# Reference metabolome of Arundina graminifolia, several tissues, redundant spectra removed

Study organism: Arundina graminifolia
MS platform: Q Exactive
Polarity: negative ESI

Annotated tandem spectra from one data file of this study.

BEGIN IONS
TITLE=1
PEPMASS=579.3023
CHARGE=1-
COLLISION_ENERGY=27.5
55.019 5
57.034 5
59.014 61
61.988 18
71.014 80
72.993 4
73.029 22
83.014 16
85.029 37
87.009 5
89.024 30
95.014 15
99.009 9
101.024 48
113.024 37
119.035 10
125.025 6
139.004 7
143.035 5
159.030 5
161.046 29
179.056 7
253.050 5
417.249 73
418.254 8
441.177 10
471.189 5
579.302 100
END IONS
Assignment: Composition C27H47O13-; not identified further.
Assigned peaks: 55.019 C3H3O- | 57.034 C3H5O- | 59.014 C2H3O2- | 71.014 C3H3O2- | 72.993 C2HO3- | 73.029 C3H5O2- | 83.014 C4H3O2- | 85.029 C4H5O2- | 87.009 C3H3O3- | 89.024 C3H5O3- | 95.014 C5H3O2- | 99.009 C4H3O3- | 101.024 C4H5O3- | 113.024 C5H5O3- | 119.035 C4H7O4- | 125.025 C6H5O3- | 143.035 C6H7O4- | 159.030 C6H7O5- | 161.046 C6H9O5- | 179.056 C6H11O6- | 579.302 precursor

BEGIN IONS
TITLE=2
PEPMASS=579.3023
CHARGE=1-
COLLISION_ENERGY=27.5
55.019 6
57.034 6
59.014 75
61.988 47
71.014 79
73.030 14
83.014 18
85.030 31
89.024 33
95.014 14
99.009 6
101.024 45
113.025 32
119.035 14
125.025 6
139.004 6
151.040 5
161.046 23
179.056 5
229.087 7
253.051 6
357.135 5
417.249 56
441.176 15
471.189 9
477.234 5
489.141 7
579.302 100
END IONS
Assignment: Composition C27H47O13-; not identified further.
Assigned peaks: 55.019 C3H3O- | 57.034 C3H5O- | 59.014 C2H3O2- | 71.014 C3H3O2- | 73.030 C3H5O2- | 83.014 C4H3O2- | 85.030 C4H5O2- | 89.024 C3H5O3- | 95.014 C5H3O2- | 99.009 C4H3O3- | 101.024 C4H5O3- | 113.025 C5H5O3- | 119.035 C4H7O4- | 125.025 C6H5O3- | 151.040 C8H7O3- | 161.046 C6H9O5- | 179.056 C6H11O6- | 229.087 C14H13O3- | 253.051 C15H9O4- | 579.302 precursor

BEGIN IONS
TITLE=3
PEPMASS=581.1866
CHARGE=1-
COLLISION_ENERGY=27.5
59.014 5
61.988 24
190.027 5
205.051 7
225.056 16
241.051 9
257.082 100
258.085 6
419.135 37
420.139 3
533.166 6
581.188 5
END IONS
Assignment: Composition C27H33O14-; not identified further.
Assigned peaks: 59.014 C2H3O2- | 205.051 C11H9O4- | 225.056 C14H9O3- | 241.051 C14H9O4- | 257.082 C15H13O4- | 419.135 C21H23O9- (loss of C6H10O5) | 533.166 C26H29O12- (loss of CH4O2) | 581.188 precursor

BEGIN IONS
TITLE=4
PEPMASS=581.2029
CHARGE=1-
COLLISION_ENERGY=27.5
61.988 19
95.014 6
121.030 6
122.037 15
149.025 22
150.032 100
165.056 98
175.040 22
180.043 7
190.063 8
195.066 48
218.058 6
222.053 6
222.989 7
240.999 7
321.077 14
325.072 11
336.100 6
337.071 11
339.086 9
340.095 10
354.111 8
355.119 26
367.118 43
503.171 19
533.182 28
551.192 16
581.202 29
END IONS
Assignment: Composition C31H33O11-; not identified further. Class: 2-arylbenzofuran flavonoids.
Assigned peaks: 95.014 C5H3O2- | 121.030 C7H5O2- | 122.037 C7H6O2-• | 149.025 C8H5O3- | 150.032 C8H6O3-• | 165.056 C9H9O3- | 175.040 C10H7O3- | 195.066 C10H11O4- | 240.999 C9H5O8- | 321.077 C19H13O5- | 325.072 C18H13O6- | 355.119 C20H19O6- | 503.171 C29H27O8- (loss of C2H6O3) | 533.182 C30H29O9- (loss of CH4O2) | 551.192 C30H31O10- (loss of CH2O) | 581.202 precursor

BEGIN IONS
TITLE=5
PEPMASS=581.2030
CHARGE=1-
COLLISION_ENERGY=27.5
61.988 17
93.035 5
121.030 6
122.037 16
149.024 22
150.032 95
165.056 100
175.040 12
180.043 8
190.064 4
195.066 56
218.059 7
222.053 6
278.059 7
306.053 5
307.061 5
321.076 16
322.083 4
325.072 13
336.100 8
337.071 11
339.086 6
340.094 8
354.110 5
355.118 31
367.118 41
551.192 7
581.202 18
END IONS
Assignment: Composition C31H33O11-; not identified further.
Assigned peaks: 93.035 C6H5O- | 121.030 C7H5O2- | 122.037 C7H6O2-• | 149.024 C8H5O3- | 150.032 C8H6O3-• | 165.056 C9H9O3- | 175.040 C10H7O3- | 195.066 C10H11O4- | 325.072 C18H13O6- | 581.202 precursor

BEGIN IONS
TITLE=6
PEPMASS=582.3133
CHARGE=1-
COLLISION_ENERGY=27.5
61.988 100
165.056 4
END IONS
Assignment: Formula only (level 4): ion C26H48NO13-; adduct uncertain.

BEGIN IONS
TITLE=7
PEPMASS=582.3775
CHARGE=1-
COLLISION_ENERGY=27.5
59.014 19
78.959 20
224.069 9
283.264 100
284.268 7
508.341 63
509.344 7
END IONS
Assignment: Lipid LPC 18:0 (C26H54NO7P, [M+CH3COO]-), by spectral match.
Assigned peaks: 78.959 O3P- | 224.069 C7H15NO5P- | 283.264 C18H35O2-

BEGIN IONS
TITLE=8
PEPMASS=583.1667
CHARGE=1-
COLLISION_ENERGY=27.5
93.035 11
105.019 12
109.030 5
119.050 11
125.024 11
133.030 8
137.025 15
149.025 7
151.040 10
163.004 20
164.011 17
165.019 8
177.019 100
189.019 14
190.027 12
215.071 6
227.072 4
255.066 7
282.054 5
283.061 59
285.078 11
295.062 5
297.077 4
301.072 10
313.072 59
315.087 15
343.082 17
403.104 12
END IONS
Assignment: C26H31O15-; most likely C26H32O15 as [M-H]-. No structure assigned.
Assigned peaks: 93.035 C6H5O- | 105.019 C3H5O4- | 109.030 C6H5O2- | 119.050 C8H7O- | 125.024 C6H5O3- | 133.030 C8H5O2- | 137.025 C7H5O3- | 149.025 C8H5O3- | 151.040 C8H7O3- | 165.019 C8H5O4- | 177.019 C9H5O4- | 190.027 C10H6O4-• | 215.071 C13H11O3- | 227.072 C14H11O3- | 255.066 C15H11O4- | 283.061 C16H11O5- | 285.078 C16H13O5- | 295.062 C17H11O5- | 301.072 C16H13O6- | 313.072 C17H13O6- | 403.104 C20H19O9- (loss of C6H12O6)

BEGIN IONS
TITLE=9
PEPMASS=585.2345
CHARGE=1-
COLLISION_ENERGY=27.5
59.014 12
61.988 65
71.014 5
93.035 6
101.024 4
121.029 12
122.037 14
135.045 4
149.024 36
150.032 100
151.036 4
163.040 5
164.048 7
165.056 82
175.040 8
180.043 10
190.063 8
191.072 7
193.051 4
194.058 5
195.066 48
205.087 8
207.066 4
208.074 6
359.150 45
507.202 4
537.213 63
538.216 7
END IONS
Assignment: Composition C31H37O11-; not identified further.
Assigned peaks: 59.014 C2H3O2- | 71.014 C3H3O2- | 93.035 C6H5O- | 101.024 C4H5O3- | 121.029 C7H5O2- | 122.037 C7H6O2-• | 135.045 C8H7O2- | 149.024 C8H5O3- | 150.032 C8H6O3-• | 163.040 C9H7O3- | 165.056 C9H9O3- | 175.040 C10H7O3- | 180.043 C9H8O4-• | 191.072 C11H11O3- | 193.051 C10H9O4- | 195.066 C10H11O4- | 205.087 C12H13O3- | 359.150 C20H23O6- | 537.213 C30H33O9- (loss of CH4O2)

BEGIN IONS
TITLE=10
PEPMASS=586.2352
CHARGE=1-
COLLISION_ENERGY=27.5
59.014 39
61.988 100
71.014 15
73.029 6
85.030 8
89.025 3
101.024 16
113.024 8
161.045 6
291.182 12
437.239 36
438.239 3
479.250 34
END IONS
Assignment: Formula only (level 4): ion C23H40NO16-; adduct uncertain.
Assigned peaks: 59.014 C2H3O2- | 71.014 C3H3O2- | 73.029 C3H5O2- | 85.030 C4H5O2- | 101.024 C4H5O3- | 113.024 C5H5O3- | 161.045 C6H9O5- | 291.182 C14H27O6- | 437.239 C20H37O10- (loss of C3H3NO6) | 479.250 C22H39O11- (loss of CHNO5)

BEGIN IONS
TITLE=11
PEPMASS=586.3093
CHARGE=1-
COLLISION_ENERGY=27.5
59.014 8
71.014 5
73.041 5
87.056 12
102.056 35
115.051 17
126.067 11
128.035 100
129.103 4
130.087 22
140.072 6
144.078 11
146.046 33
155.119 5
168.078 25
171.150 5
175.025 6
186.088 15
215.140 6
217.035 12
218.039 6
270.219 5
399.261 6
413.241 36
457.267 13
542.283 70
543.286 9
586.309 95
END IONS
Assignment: C26H44N5O10-; most likely C26H45N5O10 as [M-H]-. No structure assigned. Class: Carboxylic acids and derivatives.
Assigned peaks: 59.014 C2H3O2- | 71.014 C3H3O2- | 73.041 C2H5N2O- | 87.056 C3H7N2O- | 102.056 C4H8NO2- | 115.051 C4H7N2O2- | 126.067 C5H8N3O- | 128.035 C5H6NO3- | 129.103 C6H13N2O- | 130.087 C6H12NO2- | 140.072 C7H10NO2- | 144.078 C5H10N3O2- | 146.046 C5H8NO4- | 155.119 C8H15N2O- | 168.078 C7H10N3O2- | 171.150 C9H19N2O- | 175.025 C6H7O6- | 186.088 C7H12N3O3- | 215.140 C10H19N2O3- | 217.035 C8H9O7- | 270.219 C14H28N3O2- | 399.261 C18H39O9- (loss of C8H5N5O) | 457.267 C21H37N4O7- (loss of C5H7NO3) | 542.283 C24H40N5O9- (loss of C2H4O) | 586.309 precursor

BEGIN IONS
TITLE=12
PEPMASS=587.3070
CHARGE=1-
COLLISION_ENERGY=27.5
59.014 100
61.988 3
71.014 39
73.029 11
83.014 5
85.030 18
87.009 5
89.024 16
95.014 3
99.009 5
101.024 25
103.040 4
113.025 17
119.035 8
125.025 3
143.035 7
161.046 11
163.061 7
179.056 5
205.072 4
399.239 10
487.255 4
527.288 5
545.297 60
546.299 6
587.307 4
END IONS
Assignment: C29H47O12-; most likely C29H48O12 as [M-H]-. No structure assigned.
Assigned peaks: 59.014 C2H3O2- | 71.014 C3H3O2- | 73.029 C3H5O2- | 83.014 C4H3O2- | 85.030 C4H5O2- | 87.009 C3H3O3- | 89.024 C3H5O3- | 99.009 C4H3O3- | 101.024 C4H5O3- | 113.025 C5H5O3- | 119.035 C4H7O4- | 143.035 C6H7O4- | 161.046 C6H9O5- | 163.061 C6H11O5- | 179.056 C6H11O6- | 399.239 C21H35O7- (loss of C8H12O5) | 487.255 C24H39O10- (loss of C5H8O2) | 527.288 C27H43O10- (loss of C2H4O2) | 545.297 C27H45O11- (loss of C2H2O) | 587.307 precursor

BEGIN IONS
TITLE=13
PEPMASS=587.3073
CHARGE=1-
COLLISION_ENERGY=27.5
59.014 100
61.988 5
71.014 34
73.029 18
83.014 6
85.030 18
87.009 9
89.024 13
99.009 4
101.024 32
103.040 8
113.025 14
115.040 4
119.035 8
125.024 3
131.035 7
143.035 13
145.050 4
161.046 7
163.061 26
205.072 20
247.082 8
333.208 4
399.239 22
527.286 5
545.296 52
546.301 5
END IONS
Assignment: C29H47O12-; most likely C29H48O12 as [M-H]-. No structure assigned.
Assigned peaks: 59.014 C2H3O2- | 71.014 C3H3O2- | 73.029 C3H5O2- | 83.014 C4H3O2- | 85.030 C4H5O2- | 87.009 C3H3O3- | 89.024 C3H5O3- | 99.009 C4H3O3- | 101.024 C4H5O3- | 103.040 C4H7O3- | 113.025 C5H5O3- | 119.035 C4H7O4- | 131.035 C5H7O4- | 143.035 C6H7O4- | 161.046 C6H9O5- | 163.061 C6H11O5- | 205.072 C8H13O6- | 247.082 C10H15O7- | 399.239 C21H35O7- (loss of C8H12O5) | 527.286 C27H43O10- (loss of C2H4O2)

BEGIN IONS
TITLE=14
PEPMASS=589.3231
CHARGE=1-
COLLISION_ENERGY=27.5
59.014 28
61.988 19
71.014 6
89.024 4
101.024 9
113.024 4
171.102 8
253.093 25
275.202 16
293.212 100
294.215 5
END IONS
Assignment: Composition C29H49O12-; not identified further.
Assigned peaks: 59.014 C2H3O2- | 71.014 C3H3O2- | 101.024 C4H5O3- | 171.102 C9H15O3- | 253.093 C9H17O8- | 275.202 C18H27O2- | 293.212 C18H29O3-

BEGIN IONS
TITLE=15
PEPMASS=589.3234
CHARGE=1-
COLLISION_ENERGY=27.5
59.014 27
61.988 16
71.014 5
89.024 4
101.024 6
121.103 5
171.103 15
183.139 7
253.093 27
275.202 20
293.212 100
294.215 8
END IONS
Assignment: Composition C29H49O12-; not identified further.
Assigned peaks: 59.014 C2H3O2- | 71.014 C3H3O2- | 89.024 C3H5O3- | 101.024 C4H5O3- | 121.103 C9H13- | 171.103 C9H15O3- | 183.139 C11H19O2- | 253.093 C9H17O8- | 275.202 C18H27O2- | 293.212 C18H29O3-

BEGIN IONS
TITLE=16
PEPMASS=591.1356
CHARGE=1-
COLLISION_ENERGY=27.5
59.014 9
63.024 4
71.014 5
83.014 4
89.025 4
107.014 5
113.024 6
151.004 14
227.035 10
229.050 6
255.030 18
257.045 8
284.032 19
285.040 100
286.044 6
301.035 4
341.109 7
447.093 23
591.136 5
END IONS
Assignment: C27H27O15-; most likely C27H28O15 as [M-H]-. No structure assigned.
Assigned peaks: 59.014 C2H3O2- | 71.014 C3H3O2- | 83.014 C4H3O2- | 113.024 C5H5O3- | 227.035 C13H7O4- | 229.050 C13H9O4- | 257.045 C14H9O5- | 284.032 C15H8O6-• | 285.040 C15H9O6- | 447.093 C21H19O11- (loss of C6H8O4) | 591.136 precursor

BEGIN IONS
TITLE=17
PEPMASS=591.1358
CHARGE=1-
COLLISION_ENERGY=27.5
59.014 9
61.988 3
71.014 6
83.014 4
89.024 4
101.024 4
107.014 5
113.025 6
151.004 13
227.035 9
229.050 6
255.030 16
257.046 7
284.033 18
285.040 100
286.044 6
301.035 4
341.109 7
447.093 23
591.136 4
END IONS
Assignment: C27H27O15-; most likely C27H28O15 as [M-H]-. No structure assigned.
Assigned peaks: 59.014 C2H3O2- | 71.014 C3H3O2- | 83.014 C4H3O2- | 113.025 C5H5O3- | 227.035 C13H7O4- | 229.050 C13H9O4- | 257.046 C14H9O5- | 284.033 C15H8O6-• | 285.040 C15H9O6- | 301.035 C15H9O7- | 447.093 C21H19O11- (loss of C6H8O4) | 591.136 precursor

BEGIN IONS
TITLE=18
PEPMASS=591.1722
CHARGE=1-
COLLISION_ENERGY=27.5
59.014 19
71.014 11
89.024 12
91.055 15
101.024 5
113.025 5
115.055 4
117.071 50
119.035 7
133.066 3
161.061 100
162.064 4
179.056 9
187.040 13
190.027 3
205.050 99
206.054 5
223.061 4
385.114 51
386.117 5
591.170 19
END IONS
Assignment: Composition C28H31O14-; not identified further.
Assigned peaks: 59.014 C2H3O2- | 71.014 C3H3O2- | 89.024 C3H5O3- | 91.055 C7H7- | 101.024 C4H5O3- | 113.025 C5H5O3- | 115.055 C9H7- | 117.071 C9H9- | 119.035 C4H7O4- | 161.061 C10H9O2- | 179.056 C6H11O6- | 187.040 C11H7O3- | 205.050 C11H9O4- | 223.061 C11H11O5- | 385.114 C17H21O10- | 591.170 precursor

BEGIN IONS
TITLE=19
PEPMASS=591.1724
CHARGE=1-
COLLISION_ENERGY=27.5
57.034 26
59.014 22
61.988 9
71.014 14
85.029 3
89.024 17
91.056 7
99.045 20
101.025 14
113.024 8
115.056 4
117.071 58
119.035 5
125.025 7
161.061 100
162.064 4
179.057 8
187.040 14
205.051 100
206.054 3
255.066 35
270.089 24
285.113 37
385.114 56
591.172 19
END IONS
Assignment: C28H31O14-; most likely C28H32O14 as [M-H]-. No structure assigned.
Assigned peaks: 57.034 C3H5O- | 59.014 C2H3O2- | 71.014 C3H3O2- | 89.024 C3H5O3- | 91.056 C7H7- | 99.045 C5H7O2- | 101.025 C4H5O3- | 113.024 C5H5O3- | 115.056 C9H7- | 117.071 C9H9- | 119.035 C4H7O4- | 125.025 C6H5O3- | 161.061 C10H9O2- | 179.057 C6H11O6- | 187.040 C11H7O3- | 205.051 C11H9O4- | 255.066 C15H11O4- | 285.113 C17H17O4- | 385.114 C17H21O10- | 591.172 precursor

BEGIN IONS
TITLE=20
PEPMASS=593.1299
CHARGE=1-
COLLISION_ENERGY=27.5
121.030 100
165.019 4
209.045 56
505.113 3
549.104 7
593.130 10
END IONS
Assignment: C30H25O13-; most likely C30H26O13 as [M-H]-. No structure assigned.
Chance of each structure for C30H26O13 [M-H]-: O=C(O)c1ccc(C(=O)OCCOC(=O)c2ccc(C(=O)OCCOC(=O)c3ccc(C(=O)OCCO)cc3)cc2)cc1 (0.29) | not listed (0.71)
Assigned peaks: 121.030 C7H5O2- | 209.045 C10H9O5- | 549.104 C28H21O12- (loss of C2H4O) | 593.130 precursor

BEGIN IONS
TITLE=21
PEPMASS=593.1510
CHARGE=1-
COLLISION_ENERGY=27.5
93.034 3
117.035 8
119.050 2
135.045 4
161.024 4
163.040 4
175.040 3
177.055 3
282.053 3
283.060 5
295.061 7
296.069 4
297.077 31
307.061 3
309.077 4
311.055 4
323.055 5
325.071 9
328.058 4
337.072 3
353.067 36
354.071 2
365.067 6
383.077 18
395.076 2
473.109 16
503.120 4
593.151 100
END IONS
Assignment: C27H30O15, seen as [M-H]-. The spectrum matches Vicenin 2, c1c(-c2ccc(O)cc2)oc2c(C3OC(CO)C(O)C(O)C3O)c(O)c(C3OC(CO)C(O)C(O)C3O)c(O)c2c1=O (MSI level 2).
Assigned peaks: 93.034 C6H5O- (piece *c1ccc(O)cc1) | 117.035 C8H5O- | 119.050 C8H7O- | 135.045 C8H7O2- | 161.024 C9H5O3- | 163.040 C9H7O3- | 175.040 C10H7O3- | 297.077 C17H13O5- | 307.061 C18H11O5- | 309.077 C18H13O5- | 337.072 C19H13O6- | 353.067 C19H13O7- | 365.067 C20H13O7- | 383.077 C20H15O8- | 473.109 C23H21O11- (loss of C4H8O4) | 503.120 C24H23O12- (loss of C3H6O3) | 593.151 precursor

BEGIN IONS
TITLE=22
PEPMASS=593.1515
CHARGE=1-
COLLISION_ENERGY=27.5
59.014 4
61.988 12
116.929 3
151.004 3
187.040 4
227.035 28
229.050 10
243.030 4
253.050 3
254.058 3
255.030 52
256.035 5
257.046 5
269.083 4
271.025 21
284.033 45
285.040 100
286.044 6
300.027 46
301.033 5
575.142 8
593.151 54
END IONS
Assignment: Composition C27H29O15-; not identified further.
Assigned peaks: 59.014 C2H3O2- | 227.035 C13H7O4- | 229.050 C13H9O4- | 257.046 C14H9O5- | 269.083 C16H13O4- | 284.033 C15H8O6-• | 285.040 C15H9O6- | 575.142 C27H27O14- (loss of H2O) | 593.151 precursor
